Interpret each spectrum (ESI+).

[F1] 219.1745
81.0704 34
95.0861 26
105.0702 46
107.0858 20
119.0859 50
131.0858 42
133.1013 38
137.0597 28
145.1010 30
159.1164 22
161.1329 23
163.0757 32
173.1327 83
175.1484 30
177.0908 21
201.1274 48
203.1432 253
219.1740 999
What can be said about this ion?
Ion formula C15H23O+; adduct and structure open. It comes off at 559 s.
Peaks: m/z 219.1740 precursor; m/z 203.1432 C14H19O+ (CH4 lost); m/z 175.1484 C13H19+ (C2H4O lost); m/z 173.1327 C13H17+ (C2H6O lost); m/z 161.1329 C12H17+ (C3H6O lost); m/z 159.1164 C12H15+ (C3H8O lost); m/z 145.1010 C11H13+ (C4H10O lost); m/z 133.1013 C10H13+ (C5H10O lost); m/z 131.0858 C10H11+ (C5H12O lost); m/z 119.0859 C9H11+; m/z 107.0858 C8H11+; m/z 105.0702 C8H9+; m/z 95.0861 C7H11+; m/z 81.0704 C6H9+

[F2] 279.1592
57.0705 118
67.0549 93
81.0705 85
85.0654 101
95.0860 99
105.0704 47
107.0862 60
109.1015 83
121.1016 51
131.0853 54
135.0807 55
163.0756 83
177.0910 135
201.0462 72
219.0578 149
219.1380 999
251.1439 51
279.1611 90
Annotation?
Ion formula C16H23O4+; adduct and structure open. It comes off at 559 s.
Peaks: m/z 279.1611 precursor; m/z 219.1380 C14H19O2+ (C2H4O2 lost); m/z 177.0910 C11H13O2+; m/z 163.0756 C10H11O2+; m/z 135.0807 C9H11O+; m/z 131.0853 C10H11+; m/z 121.1016 C9H13+; m/z 109.1015 C8H13+; m/z 107.0862 C8H11+; m/z 105.0704 C8H9+; m/z 95.0860 C7H11+; m/z 85.0654 C5H9O+; m/z 81.0705 C6H9+; m/z 67.0549 C5H7+; m/z 57.0705 C4H9+

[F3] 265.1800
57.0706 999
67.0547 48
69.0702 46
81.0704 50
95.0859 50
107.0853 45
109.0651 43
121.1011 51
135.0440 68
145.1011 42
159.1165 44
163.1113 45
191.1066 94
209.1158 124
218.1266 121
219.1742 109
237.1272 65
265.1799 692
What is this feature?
Likely formula C16H24O3 ([M+H]+, ion C16H25O3+). It comes off at 560 s.
Peaks: m/z 265.1799 precursor; m/z 219.1742 C15H23O+ (CH2O2 lost); m/z 191.1066 C12H15O2+ (C4H10O lost); m/z 163.1113 C11H15O+; m/z 159.1165 C12H15+; m/z 145.1011 C11H13+; m/z 135.0440 C8H7O2+; m/z 121.1011 C9H13+; m/z 109.0651 C7H9O+; m/z 107.0853 C8H11+; m/z 95.0859 C7H11+; m/z 81.0704 C6H9+; m/z 69.0702 C5H9+; m/z 67.0547 C5H7+; m/z 57.0706 C4H9+
Chance of each structure for C16H24O3 [M+H]+: 2-(3,5-ditert-butyl-4-hydroxyphenyl)acetic acid, CC(C)(C)c1cc(CC(=O)O)cc(C(C)(C)C)c1O (0.16); 1-(3,5-ditert-butyl-4-hydroxyphenyl)-2-hydroxyethanone, CC(C)(C)c1cc(C(=O)CO)cc(C(C)(C)C)c1O (in silico) (0.03); not listed (0.81)

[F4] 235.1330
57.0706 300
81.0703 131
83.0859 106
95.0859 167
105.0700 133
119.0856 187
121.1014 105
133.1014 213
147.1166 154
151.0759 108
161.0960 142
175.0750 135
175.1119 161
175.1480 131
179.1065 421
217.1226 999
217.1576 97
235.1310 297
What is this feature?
Ion formula C14H19O3+; adduct and structure open. It comes off at 561 s.
Peaks: m/z 235.1310 precursor; m/z 217.1226 C14H17O2+ (H2O lost); m/z 179.1065 C11H15O2+ (C3H4O lost); m/z 175.1119 C12H15O+ (C2H4O2 lost); m/z 175.0750 C11H11O2+ (C3H8O lost); m/z 161.0960 C11H13O+ (C3H6O2 lost); m/z 151.0759 C9H11O2+ (C5H8O lost); m/z 147.1166 C11H15+ (C3H4O3 lost); m/z 133.1014 C10H13+; m/z 121.1014 C9H13+; m/z 119.0856 C9H11+; m/z 105.0700 C8H9+; m/z 95.0859 C7H11+; m/z 83.0859 C6H11+; m/z 81.0703 C6H9+; m/z 57.0706 C4H9+

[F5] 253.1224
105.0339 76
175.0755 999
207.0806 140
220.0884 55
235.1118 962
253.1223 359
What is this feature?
Likely formula C17H16O2 ([M+H]+, ion C17H17O2+). It comes off at 563 s.
Peaks: m/z 253.1223 precursor; m/z 235.1118 C17H15O+ (H2O lost); m/z 207.0806 C15H11O+ (C2H6O lost); m/z 175.0755 C11H11O2+ (C6H6 lost); m/z 105.0339 C7H5O+

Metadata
Source given for the study: environmental samples
Acquired on: Q Exactive HF
Preparation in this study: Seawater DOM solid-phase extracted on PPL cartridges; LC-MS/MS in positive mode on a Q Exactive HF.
This injection: setting: incubation experiment E1; extract: PPL solid-phase extraction; method: LC-MS/MS positive mode, Q Exactive HF; material: seawater dissolved organic matter
Study: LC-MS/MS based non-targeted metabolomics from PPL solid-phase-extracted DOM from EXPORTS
Tags: DOM, LC-MS/MS
Accession: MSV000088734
